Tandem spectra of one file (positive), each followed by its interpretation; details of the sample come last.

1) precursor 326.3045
  95.084, 278 [C7H11+]
  97.099, 99 [C7H13+]
  109.100, 113 [C8H13+]
  123.115, 97 [C9H15+]
  252.270, 64
  266.283, 1000 [C18H36N+ (C2H4O2 lost)]
  267.286, 158
  308.294, 168 [C20H38NO+ (H2O lost)]
  309.298, 68
Annotation?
Tentative composition C20H40NO2+. Estimated probability 0.79. tR 700 s.

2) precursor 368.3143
  95.084, 340 [C7H11+]
  97.100, 56 [C7H13+]
  102.090, 52 [C5H12NO+]
  109.099, 196 [C8H13+]
  123.115, 123 [C9H15+]
  137.130, 53 [C10H17+]
  238.253, 1000 [C16H32N+]
  239.256, 180
  350.304, 70 [C22H40NO2+ (H2O lost)]
What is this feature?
The ion is C22H42NO3+. Estimated probability 1.00. tR 767 s.

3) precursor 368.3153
  95.084, 251 [C7H11+]
  97.100, 53 [C7H13+]
  102.089, 51 [C5H12NO+]
  109.099, 185 [C8H13+]
  238.253, 1000 [C16H32N+]
  239.256, 101
  322.307, 49 [C21H40NO+ (CH2O2 lost)]
  350.303, 56 [C22H40NO2+ (H2O lost)]
What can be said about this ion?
The ion is C22H42NO3+. Estimated probability 1.00. tR 769 s.

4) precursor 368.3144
  95.084, 397 [C7H11+]
  96.087, 42
  97.099, 130 [C7H13+]
  102.090, 72 [C5H12NO+]
  109.099, 410 [C8H13+]
  111.116, 42 [C8H15+]
  123.115, 95 [C9H15+]
  238.253, 1000 [C16H32N+]
  239.255, 207
  256.264, 66 [C16H34NO+]
  350.305, 70 [C22H40NO2+ (H2O lost)]
  354.371, 46
Best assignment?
The ion is C22H42NO3+. Estimated probability 1.00. tR 778 s.

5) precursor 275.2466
  95.059, 905 [C5H7N2+]
  96.066, 131
  97.070, 39
  107.059, 347 [C6H7N2+]
  108.066, 113
  109.074, 48 [C6H9N2+]
  121.075, 287 [C7H9N2+]
  122.082, 291
  123.089, 38 [C7H11N2+]
  134.095, 51 [C9H12N+]
  135.090, 401 [C8H11N2+]
  136.095, 71
  149.106, 80 [C9H13N2+]
  163.122, 147 [C10H15N2+]
  177.137, 70 [C11H17N2+ (C7H14 lost)]
  219.185, 91 [C14H23N2+ (C4H8 lost)]
  233.200, 80 [C15H25N2+ (C3H6 lost)]
  248.236, 145 [C17H30N+ (HCN lost)]
  249.239, 38
  275.248, 1000 [C18H31N2+ (precursor)]
Identity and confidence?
Tentative composition C18H31N2+. Estimated probability 0.82. tR 783 s.

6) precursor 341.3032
  95.084, 290 [C7H11+]
  97.098, 223
  99.006, 39
  99.078, 29 [C6H11O+]
  99.116, 42 [C7H15+]
  103.073, 48 [C5H11O2+]
  109.100, 157 [C8H13+]
  110.102, 43
  111.115, 93 [C8H15+]
  113.005, 35
  113.130, 77 [C8H17+]
  114.090, 53
  123.117, 56 [C9H15+]
  125.128, 50
  129.988, 57
  153.126, 36 [C10H17O+]
  165.869, 29
  191.182, 41
  215.203, 29
  221.879, 35
  227.178, 43
  243.238, 29
  267.271, 45
  285.277, 97 [C18H37O2+ (C3H4O lost)]
  292.004, 29
  310.314, 31
  338.263, 49
  341.304, 1000 [C21H41O3+ (precursor)]
Best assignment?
The ion is C21H41O3+. Estimated probability 0.91. tR 810 s.

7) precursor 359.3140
  95.084, 1000 [C7H11+]
  96.087, 72
  97.099, 366 [C7H13+]
  99.115, 109 [C7H15+]
  109.100, 460 [C8H13+]
  111.115, 138 [C8H15+]
  123.115, 143 [C9H15+]
  125.130, 52 [C9H17+]
  137.131, 91 [C10H17+]
  151.147, 40 [C11H19+]
  267.268, 138 [C18H35O+ (C3H8O3 lost)]
  285.277, 123 [C18H37O2+ (C3H6O2 lost)]
  341.305, 405 [C21H41O3+ (H2O lost)]
  342.307, 99
Best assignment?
Lipid MG 18:0 (C21H42O4, [M+H]+); chains and positions are not fixed. Estimated probability 0.90. tR 819 s.

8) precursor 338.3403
  95.084, 594 [C7H11+]
  97.063, 310
  97.100, 1000 [C7H13+]
  100.074, 466 [C5H10NO+]
  107.084, 154 [C8H11+]
  109.099, 264 [C8H13+]
  111.078, 406
  111.116, 388 [C8H15+]
  114.090, 525 [C6H12NO+]
  121.100, 494 [C9H13+]
  123.116, 283 [C9H15+]
  125.094, 370 [C8H13O+]
  125.132, 163
  128.104, 271 [C7H14NO+]
  135.115, 245 [C10H15+]
  139.110, 161 [C9H15O+]
  142.123, 187 [C8H16NO+]
  149.132, 292 [C11H17+]
  151.147, 84
  153.128, 110 [C10H17O+]
  156.137, 156 [C9H18NO+]
  167.143, 113 [C11H19O+]
  177.163, 85 [C13H21+]
  181.158, 114 [C12H21O+]
  268.265, 121
  303.303, 148 [C22H39+ (H2O + NH3 lost)]
  321.314, 288 [C22H41O+ (NH3 lost)]
  338.340, 390 [C22H44NO+ (precursor)]
Annotation?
C22H43NO, [M+H]+: FA 22:1 amide or an isomer (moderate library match). Compound class: fatty acid amide. tR 856 s.

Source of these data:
Organism or sample type: Xenorhabdus
MS platform: impact
Preparation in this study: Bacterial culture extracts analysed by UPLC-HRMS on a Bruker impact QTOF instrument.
Project: Xenorhabdus Photorhabdus GoetheUni
Accession: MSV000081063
